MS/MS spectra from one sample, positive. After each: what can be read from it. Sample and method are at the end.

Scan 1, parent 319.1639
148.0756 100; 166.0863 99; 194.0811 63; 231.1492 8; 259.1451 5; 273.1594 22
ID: C17H23N2O4+; most likely C17H22N2O4 as [M+H]+. No structure assigned. Retention 242 s.
Peak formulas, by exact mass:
  148.0756 C9H10NO+
  166.0863 C9H12NO2+
  194.0811 C10H12NO3+
  231.1492 C14H19N2O+ loss of C3H4O3
  273.1594 C16H21N2O2+ loss of CH2O2

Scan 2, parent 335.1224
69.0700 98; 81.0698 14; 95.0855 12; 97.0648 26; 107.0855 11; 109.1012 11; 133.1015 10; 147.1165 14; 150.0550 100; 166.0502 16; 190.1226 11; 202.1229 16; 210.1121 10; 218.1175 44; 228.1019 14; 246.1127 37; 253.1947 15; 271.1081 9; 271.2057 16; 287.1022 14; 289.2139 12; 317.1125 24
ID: No confident match or formula. Retention 242 s.

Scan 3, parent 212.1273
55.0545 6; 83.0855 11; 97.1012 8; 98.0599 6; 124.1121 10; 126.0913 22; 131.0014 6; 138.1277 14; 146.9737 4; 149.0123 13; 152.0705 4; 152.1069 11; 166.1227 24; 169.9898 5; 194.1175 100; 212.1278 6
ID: C11H18NO3+; most likely C11H17NO3 as [M+H]+. No structure assigned. Retention 237 s.
Peak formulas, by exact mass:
  55.0545 C4H7+
  83.0855 C6H11+
  97.1012 C7H13+
  98.0599 C5H8NO+
  124.1121 C8H14N+ loss of C3H4O3
  126.0913 C7H12NO+ loss of C4H6O2
  138.1277 C9H16N+ loss of C2H2O3
  152.0705 C8H10NO2+ loss of C3H8O
  152.1069 C9H14NO+ loss of C2H4O2
  166.1227 C10H16NO+ loss of CH2O2
  194.1175 C11H16NO2+ loss of H2O
  212.1278 C11H18NO3+ precursor

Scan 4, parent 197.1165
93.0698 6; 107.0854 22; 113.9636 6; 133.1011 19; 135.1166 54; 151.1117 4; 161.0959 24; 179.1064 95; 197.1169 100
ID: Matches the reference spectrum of Loliolide. Formula C11H16O3, ion [M+H]+, structure CC1(C)CC(O)CC2(C)OC(=O)C=C12. Stereochemistry is not determined. Compound class: Organoheterocyclic compounds > Benzofurans. Retention 235 s.
Peak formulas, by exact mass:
  93.0698 C7H9+
  107.0854 C8H11+ loss of C3H6O3
  133.1011 C10H13+ loss of CH2O2 + H2O
  135.1166 C10H15+ loss of CH2O3
  151.1117 C10H15O+ loss of CH2O2
  161.0959 C11H13O+ loss of 2 H2O
  179.1064 C11H15O2+ loss of H2O
  197.1169 C11H17O3+ precursor

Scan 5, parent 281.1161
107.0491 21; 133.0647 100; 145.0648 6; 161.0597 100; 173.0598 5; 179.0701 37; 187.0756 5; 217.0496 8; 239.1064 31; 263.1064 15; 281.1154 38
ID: Composition C18H17O3+; not identified further. Retention 235 s.
Peak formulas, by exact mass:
  107.0491 C7H7O+
  133.0647 C9H9O+
  145.0648 C10H9O+
  161.0597 C10H9O2+
  173.0598 C11H9O2+
  179.0701 C10H11O3+
  187.0756 C12H11O2+ loss of C6H6O
  239.1064 C16H15O2+ loss of C2H2O
  263.1064 C18H15O2+ loss of H2O
  281.1154 C18H17O3+ precursor

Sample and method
Source: Mandrillus sphinx
Instrument: Q Exactive
Study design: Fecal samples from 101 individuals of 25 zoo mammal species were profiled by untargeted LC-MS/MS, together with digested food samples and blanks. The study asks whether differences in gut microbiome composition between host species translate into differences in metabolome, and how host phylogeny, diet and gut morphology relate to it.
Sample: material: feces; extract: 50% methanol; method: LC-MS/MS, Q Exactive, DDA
Dataset: LC-MS/MS metabolomes of fecal samples from zoo mammals
